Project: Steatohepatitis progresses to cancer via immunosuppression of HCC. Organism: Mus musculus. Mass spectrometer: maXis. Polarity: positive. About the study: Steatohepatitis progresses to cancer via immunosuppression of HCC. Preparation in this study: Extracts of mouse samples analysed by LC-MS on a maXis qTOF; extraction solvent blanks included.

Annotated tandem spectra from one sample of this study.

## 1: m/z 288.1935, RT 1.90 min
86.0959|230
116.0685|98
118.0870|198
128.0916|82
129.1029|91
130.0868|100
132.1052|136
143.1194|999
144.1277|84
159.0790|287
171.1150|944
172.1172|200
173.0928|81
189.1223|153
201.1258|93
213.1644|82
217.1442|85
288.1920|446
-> Fragments: 171.1150 C8H15N2O2+, 143.1194 C7H15N2O+. Ion C13H26N3O4+, likely [M+H]+ of C13H25N3O4; structure open. (p = 0.94).
Chance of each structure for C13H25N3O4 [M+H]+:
Gly-Leu-Val, CC(C)CC(NC(=O)CN)C(=O)NC(C(=O)O)C(C)C, p=0.06
Gly-Ile-Val, CCC(C)C(NC(=O)CN)C(=O)NC(C(=O)O)C(C)C, p=0.04
something else, p=0.90

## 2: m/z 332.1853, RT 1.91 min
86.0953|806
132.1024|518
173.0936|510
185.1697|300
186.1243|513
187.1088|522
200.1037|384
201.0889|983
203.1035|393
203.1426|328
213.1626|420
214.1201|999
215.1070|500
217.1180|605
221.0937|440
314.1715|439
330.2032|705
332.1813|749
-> Fragments: 214.1201 C9H16N3O3+, 201.0889 C8H13N2O4+, 86.0953 C5H12N+. Ion C14H26N3O6+, likely [M+H]+ of C14H25N3O6; structure open. (p = 0.97)

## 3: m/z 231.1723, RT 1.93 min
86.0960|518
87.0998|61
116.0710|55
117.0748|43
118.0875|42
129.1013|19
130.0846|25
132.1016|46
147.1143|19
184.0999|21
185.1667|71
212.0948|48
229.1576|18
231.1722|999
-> Peaks explained: 185.1667 C10H21N2O+, 132.1016 C6H14NO2+, 116.0710 C5H10NO2+, 86.0960 C5H12N+. The ion is C11H23N2O3+. (p = 1.00)

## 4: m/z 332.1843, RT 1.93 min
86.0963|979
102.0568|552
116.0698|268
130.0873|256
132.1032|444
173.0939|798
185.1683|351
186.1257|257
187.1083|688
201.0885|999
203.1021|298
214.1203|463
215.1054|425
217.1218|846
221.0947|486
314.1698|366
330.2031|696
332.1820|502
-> Assigned ions: 221.0947 C11H13N2O3+, 201.0885 C8H13N2O4+, 187.1083 C8H15N2O3+, 173.0939 C7H13N2O3+, 102.0568 C4H8NO2+, 86.0963 C5H12N+. Ion C14H26N3O6+, likely [M+H]+ of C14H25N3O6; structure open. (p = 0.97)

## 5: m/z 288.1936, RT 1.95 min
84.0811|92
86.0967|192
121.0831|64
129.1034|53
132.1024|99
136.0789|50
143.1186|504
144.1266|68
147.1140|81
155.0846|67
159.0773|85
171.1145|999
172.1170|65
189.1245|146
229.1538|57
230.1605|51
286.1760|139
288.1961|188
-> Main product ions: 171.1145 C8H15N2O2+, 143.1186 C7H15N2O+, 86.0967 C5H12N+. Ion C13H26N3O4+, likely [M+H]+ of C13H25N3O4; structure open. (p = 0.96).
Chance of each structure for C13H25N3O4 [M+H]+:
Gly-Leu-Val, CC(C)CC(NC(=O)CN)C(=O)NC(C(=O)O)C(C)C, p=0.06
Gly-Ile-Val, CCC(C)C(NC(=O)CN)C(=O)NC(C(=O)O)C(C)C, p=0.04
something else, p=0.90

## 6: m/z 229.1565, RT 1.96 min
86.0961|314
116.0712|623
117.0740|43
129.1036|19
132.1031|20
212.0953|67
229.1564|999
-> Fragments: 116.0712 C5H10NO2+, 86.0961 C5H12N+. The ion is C11H21N2O3+. Possibly formed in the source. (p = 1.00)

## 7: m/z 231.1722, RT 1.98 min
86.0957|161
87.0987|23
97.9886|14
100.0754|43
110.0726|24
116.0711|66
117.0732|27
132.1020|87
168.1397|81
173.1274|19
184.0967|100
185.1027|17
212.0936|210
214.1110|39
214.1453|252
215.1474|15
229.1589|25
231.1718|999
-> Assigned ions: 214.1453 C11H20NO3+, 132.1020 C6H14NO2+, 86.0957 C5H12N+. Ion C11H23N2O3+, likely [M+H]+ of C11H22N2O3; structure open. (p = 0.97).
Chance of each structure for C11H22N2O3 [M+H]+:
2-(5-aminopentanoylamino)-4-methylpentanoic acid, CC(C)CC(NC(=O)CCCCN)C(=O)O, p=0.36
2-(5-aminopentanoylamino)-3-methylpentanoic acid, CCC(C)C(NC(=O)CCCCN)C(=O)O (in silico), p=0.03
something else, p=0.61

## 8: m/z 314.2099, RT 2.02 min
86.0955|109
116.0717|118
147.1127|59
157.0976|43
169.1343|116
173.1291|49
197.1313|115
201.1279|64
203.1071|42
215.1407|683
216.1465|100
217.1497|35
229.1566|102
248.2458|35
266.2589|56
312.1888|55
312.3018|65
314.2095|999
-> Main product ions: 215.1407 C10H19N2O3+, 169.1343 C9H17N2O+, 116.0717 C5H10NO2+. The ion is C15H28N3O4+. (p = 0.96)

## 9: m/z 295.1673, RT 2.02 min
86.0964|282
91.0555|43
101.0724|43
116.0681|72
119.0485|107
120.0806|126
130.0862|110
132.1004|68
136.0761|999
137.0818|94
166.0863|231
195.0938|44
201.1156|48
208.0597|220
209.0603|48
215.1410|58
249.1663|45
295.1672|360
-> Peaks explained: 166.0863 C9H12NO2+, 136.0761 C8H10NO+, 120.0806 C8H10N+, 86.0964 C5H12N+. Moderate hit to H-Tyr-Leu-OH, CC(C)CC(NC(=O)C(N)Cc1ccc(O)cc1)C(=O)O; C15H22N2O4 as [M+H]+. The formula is firmer than the structure.

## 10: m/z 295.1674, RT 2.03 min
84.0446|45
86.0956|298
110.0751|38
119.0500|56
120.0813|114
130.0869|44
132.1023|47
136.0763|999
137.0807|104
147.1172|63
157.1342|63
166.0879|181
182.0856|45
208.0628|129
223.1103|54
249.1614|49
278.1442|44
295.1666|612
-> Peaks explained: 166.0879 C9H12NO2+, 136.0763 C8H10NO+, 86.0956 C5H12N+. Formula C15H22N2O4, ion [M+H]+. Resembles H-Tyr-Leu-OH (CC(C)CC(NC(=O)C(N)Cc1ccc(O)cc1)C(=O)O) but not peak for peak; possibly an isomer.

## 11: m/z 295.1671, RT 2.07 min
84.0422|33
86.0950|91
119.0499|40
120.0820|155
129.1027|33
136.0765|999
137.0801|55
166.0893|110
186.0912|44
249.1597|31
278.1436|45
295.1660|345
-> Assigned ions: 136.0765 C8H10NO+, 120.0820 C8H10N+, 119.0499 C8H7O+, 86.0950 C5H12N+. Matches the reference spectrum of H-Tyr-Leu-OH. Formula C15H22N2O4, ion [M+H]+, structure CC(C)CC(NC(=O)C(N)Cc1ccc(O)cc1)C(=O)O. A positional isomer or stereoisomer could give the same spectrum.

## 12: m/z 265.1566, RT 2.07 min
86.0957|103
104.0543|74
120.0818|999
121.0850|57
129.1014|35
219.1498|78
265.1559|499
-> C14H20N2O3, [M+H]+: Phenylalanylvaline or an isomer (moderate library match). CC(C)C(NC(=O)C(N)Cc1ccccc1)C(=O)O

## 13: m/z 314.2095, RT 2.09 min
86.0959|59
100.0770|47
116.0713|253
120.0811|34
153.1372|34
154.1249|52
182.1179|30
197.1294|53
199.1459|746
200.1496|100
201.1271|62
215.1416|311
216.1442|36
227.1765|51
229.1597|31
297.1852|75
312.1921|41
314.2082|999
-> Peaks explained: 297.1852 C15H25N2O4+, 215.1416 C10H19N2O3+, 201.1271 C14H17O+, 199.1459 C10H19N2O2+, 116.0713 C5H10NO2+, 86.0959 C5H12N+. The ion is C15H28N3O4+. (p = 0.98)

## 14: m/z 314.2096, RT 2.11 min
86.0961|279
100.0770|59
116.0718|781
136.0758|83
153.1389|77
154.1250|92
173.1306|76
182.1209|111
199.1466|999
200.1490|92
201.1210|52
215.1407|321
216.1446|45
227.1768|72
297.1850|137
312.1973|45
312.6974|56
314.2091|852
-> Fragments: 297.1850 C15H25N2O4+, 215.1407 C10H19N2O3+, 199.1466 C10H19N2O2+, 154.1250 C9H16NO+, 116.0718 C5H10NO2+, 86.0961 C5H12N+. The ion is C15H28N3O4+. (p = 0.98)

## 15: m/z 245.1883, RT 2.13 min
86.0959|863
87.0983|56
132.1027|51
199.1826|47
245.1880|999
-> Peaks explained: 199.1826 C11H23N2O+, 132.1027 C6H14NO2+, 86.0959 C5H12N+. C12H24N2O3, seen as [M+H]+. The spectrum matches Leucylleucine, CC(C)CC(N)C(=O)NC(CC(C)C)C(=O)O (MSI level 2). Could also be H-Leu-Ile-OH (CCC(C)C(NC(=O)C(N)CC(C)C)C(=O)O).

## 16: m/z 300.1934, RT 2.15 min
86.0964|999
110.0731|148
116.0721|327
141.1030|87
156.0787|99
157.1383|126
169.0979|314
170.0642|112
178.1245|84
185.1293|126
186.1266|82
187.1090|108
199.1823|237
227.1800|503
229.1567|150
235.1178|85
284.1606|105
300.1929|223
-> Assigned ions: 229.1567 C11H21N2O3+, 199.1823 C11H23N2O+, 185.1293 C9H17N2O2+, 169.0979 C8H13N2O2+, 116.0721 C5H10NO2+, 86.0964 C5H12N+. Ion C14H26N3O4+, likely [M+H]+ of C14H25N3O4; structure open. (p = 0.91)

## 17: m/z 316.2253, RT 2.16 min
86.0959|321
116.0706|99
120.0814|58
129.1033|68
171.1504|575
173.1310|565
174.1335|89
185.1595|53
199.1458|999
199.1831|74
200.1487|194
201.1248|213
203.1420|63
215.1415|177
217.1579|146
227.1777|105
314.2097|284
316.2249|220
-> Fragment formulas: 227.1777 C12H23N2O2+, 215.1415 C10H19N2O3+, 201.1248 C9H17N2O3+, 199.1458 C10H19N2O2+, 171.1504 C9H19N2O+, 86.0959 C5H12N+. Ion C15H30N3O4+, likely [M+H]+ of C15H29N3O4; structure open. (p = 0.95)

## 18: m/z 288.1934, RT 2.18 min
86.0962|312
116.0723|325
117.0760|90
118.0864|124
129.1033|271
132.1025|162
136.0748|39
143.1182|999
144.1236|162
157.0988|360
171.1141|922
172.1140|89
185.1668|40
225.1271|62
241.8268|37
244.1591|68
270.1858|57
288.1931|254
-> Peaks explained: 171.1141 C8H15N2O2+, 157.0988 C7H13N2O2+, 143.1182 C7H15N2O+, 129.1033 C6H13N2O+, 116.0723 C5H10NO2+, 86.0962 C5H12N+. Ion C13H26N3O4+, likely [M+H]+ of C13H25N3O4; structure open. (p = 0.98).
Chance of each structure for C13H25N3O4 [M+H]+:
Gly-Ile-Val, CCC(C)C(NC(=O)CN)C(=O)NC(C(=O)O)C(C)C, p=0.17
Gly-Leu-Val, CC(C)CC(NC(=O)CN)C(=O)NC(C(=O)O)C(C)C, p=0.09
Gly-Val-Ile, CCC(C)C(NC(=O)C(NC(=O)CN)C(C)C)C(=O)O, p=0.03
something else, p=0.71

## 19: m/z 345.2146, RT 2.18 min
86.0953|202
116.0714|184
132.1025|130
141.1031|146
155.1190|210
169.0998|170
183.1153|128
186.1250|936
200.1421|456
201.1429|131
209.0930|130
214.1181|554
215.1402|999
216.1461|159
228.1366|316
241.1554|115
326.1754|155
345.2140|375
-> Peaks explained: 228.1366 C10H18N3O3+, 215.1402 C10H19N2O3+, 214.1181 C9H16N3O3+, 186.1250 C8H16N3O2+, 155.1190 C8H15N2O+, 86.0953 C5H12N+. Ion C15H29N4O5+, likely [M+H]+ of C15H28N4O5; structure open. (p = 0.95)

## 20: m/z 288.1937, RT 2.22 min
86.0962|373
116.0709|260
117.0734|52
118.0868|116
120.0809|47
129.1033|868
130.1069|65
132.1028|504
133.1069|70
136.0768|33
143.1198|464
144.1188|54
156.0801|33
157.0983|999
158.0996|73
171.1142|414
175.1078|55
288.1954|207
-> Ion C13H26N3O4+, likely [M+H]+ of C13H25N3O4; structure open. (p = 0.99).
Chance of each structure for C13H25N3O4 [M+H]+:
Gly-Val-Leu, CC(C)CC(NC(=O)C(NC(=O)CN)C(C)C)C(=O)O, p=0.16
Gly-Leu-Val, CC(C)CC(NC(=O)CN)C(=O)NC(C(=O)O)C(C)C, p=0.11
Gly-Val-Ile, CCC(C)C(NC(=O)C(NC(=O)CN)C(C)C)C(=O)O, p=0.09
Gly-Ile-Val, CCC(C)C(NC(=O)CN)C(=O)NC(C(=O)O)C(C)C, p=0.07
something else, p=0.57

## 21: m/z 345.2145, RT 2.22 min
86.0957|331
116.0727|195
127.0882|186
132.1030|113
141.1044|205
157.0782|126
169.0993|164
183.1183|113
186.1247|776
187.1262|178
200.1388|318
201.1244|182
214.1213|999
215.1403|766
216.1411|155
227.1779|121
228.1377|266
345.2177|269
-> Fragments: 215.1403 C10H19N2O3+, 200.1388 C9H18N3O2+, 186.1247 C8H16N3O2+, 86.0957 C5H12N+. Ion C15H29N4O5+, likely [M+H]+ of C15H28N4O5; structure open. (p = 0.96)

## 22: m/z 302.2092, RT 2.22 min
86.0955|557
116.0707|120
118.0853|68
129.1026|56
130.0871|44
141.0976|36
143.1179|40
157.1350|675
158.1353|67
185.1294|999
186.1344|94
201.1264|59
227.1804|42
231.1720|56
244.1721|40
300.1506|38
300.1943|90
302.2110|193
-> Fragment formulas: 185.1294 C9H17N2O2+, 157.1350 C8H17N2O+, 129.1026 C6H13N2O+, 118.0853 C5H12NO2+, 116.0707 C5H10NO2+, 86.0955 C5H12N+. Ion C14H28N3O4+, likely [M+H]+ of C14H27N3O4; structure open. (p = 0.90).
Chance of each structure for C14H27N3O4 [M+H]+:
Ala-Ile-Val, CCC(C)C(NC(=O)C(C)N)C(=O)NC(C(=O)O)C(C)C, p=0.06
Ala-Leu-Val, CC(C)CC(NC(=O)C(C)N)C(=O)NC(C(=O)O)C(C)C, p=0.04
something else, p=0.90

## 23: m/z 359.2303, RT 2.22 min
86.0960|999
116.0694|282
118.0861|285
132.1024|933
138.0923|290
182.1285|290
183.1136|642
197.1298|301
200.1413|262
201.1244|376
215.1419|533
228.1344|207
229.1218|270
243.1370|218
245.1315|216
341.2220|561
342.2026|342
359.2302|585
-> Assigned ions: 341.2220 C16H29N4O4+, 183.1136 C9H15N2O2+, 132.1024 C6H14NO2+, 86.0960 C5H12N+. Ion C16H31N4O5+, likely [M+H]+ of C16H30N4O5; structure open. (p = 0.98)

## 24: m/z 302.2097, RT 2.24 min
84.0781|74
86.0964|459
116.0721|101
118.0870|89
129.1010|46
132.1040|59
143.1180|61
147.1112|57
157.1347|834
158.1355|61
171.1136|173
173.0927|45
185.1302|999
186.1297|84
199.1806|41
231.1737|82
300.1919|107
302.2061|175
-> Peaks explained: 185.1302 C9H17N2O2+, 171.1136 C8H15N2O2+, 157.1347 C8H17N2O+, 86.0964 C5H12N+. Ion C14H28N3O4+, likely [M+H]+ of C14H27N3O4; structure open. (p = 0.98).
Chance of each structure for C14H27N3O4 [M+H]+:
Ala-Leu-Val, CC(C)CC(NC(=O)C(C)N)C(=O)NC(C(=O)O)C(C)C, p=0.18
Ala-Ile-Val, CCC(C)C(NC(=O)C(C)N)C(=O)NC(C(=O)O)C(C)C, p=0.09
Ala-Val-Leu, CC(C)CC(NC(=O)C(NC(=O)C(C)N)C(C)C)C(=O)O, p=0.03
something else, p=0.70

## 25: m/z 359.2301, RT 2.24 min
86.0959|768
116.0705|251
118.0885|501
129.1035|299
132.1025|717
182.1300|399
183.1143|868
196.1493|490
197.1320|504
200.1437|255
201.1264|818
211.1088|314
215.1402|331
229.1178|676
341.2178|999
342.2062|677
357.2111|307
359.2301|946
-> Fragments: 341.2178 C16H29N4O4+, 183.1143 C9H15N2O2+. Ion C16H31N4O5+, likely [M+H]+ of C16H30N4O5; structure open. (p = 0.97)

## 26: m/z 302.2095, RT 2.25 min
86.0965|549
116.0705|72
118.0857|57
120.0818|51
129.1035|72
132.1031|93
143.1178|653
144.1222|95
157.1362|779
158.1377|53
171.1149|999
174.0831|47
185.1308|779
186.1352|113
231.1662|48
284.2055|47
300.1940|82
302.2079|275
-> Peaks explained: 185.1308 C9H17N2O2+, 171.1149 C8H15N2O2+, 143.1178 C7H15N2O+, 132.1031 C6H14NO2+, 116.0705 C5H10NO2+, 86.0965 C5H12N+. Ion C14H28N3O4+, likely [M+H]+ of C14H27N3O4; structure open. (p = 0.96).
Chance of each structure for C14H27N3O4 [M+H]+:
Ala-Leu-Val, CC(C)CC(NC(=O)C(C)N)C(=O)NC(C(=O)O)C(C)C, p=0.18
Ala-Ile-Val, CCC(C)C(NC(=O)C(C)N)C(=O)NC(C(=O)O)C(C)C, p=0.09
Ala-Val-Leu, CC(C)CC(NC(=O)C(NC(=O)C(C)N)C(C)C)C(=O)O, p=0.03
something else, p=0.70

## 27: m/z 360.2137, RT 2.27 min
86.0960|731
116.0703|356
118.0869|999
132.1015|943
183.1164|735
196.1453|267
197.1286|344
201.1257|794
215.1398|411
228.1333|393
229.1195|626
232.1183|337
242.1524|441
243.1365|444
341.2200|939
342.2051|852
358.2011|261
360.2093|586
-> Assigned ions: 342.2051 C16H28N3O5+, 132.1015 C6H14NO2+, 118.0869 C5H12NO2+. Ion C16H30N3O6+, likely [M+H]+ of C16H29N3O6; structure open. (p = 0.97)

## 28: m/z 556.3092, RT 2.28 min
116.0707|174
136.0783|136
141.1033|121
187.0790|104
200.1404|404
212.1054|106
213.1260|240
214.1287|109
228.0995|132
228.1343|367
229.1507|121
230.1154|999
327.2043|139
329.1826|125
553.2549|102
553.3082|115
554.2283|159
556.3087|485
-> No confident match or formula.

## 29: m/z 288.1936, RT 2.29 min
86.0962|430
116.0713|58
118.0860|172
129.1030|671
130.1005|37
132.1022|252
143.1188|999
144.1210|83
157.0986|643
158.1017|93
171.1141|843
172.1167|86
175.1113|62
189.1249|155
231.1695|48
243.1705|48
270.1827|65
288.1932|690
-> Assigned ions: 171.1141 C8H15N2O2+, 143.1188 C7H15N2O+. Ion C13H26N3O4+, likely [M+H]+ of C13H25N3O4; structure open. (p = 0.98).
Chance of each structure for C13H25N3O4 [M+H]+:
Gly-Val-Leu, CC(C)CC(NC(=O)C(NC(=O)CN)C(C)C)C(=O)O, p=0.16
Gly-Leu-Val, CC(C)CC(NC(=O)CN)C(=O)NC(C(=O)O)C(C)C, p=0.11
Gly-Val-Ile, CCC(C)C(NC(=O)C(NC(=O)CN)C(C)C)C(=O)O, p=0.09
Gly-Ile-Val, CCC(C)C(NC(=O)CN)C(=O)NC(C(=O)O)C(C)C, p=0.07
something else, p=0.57
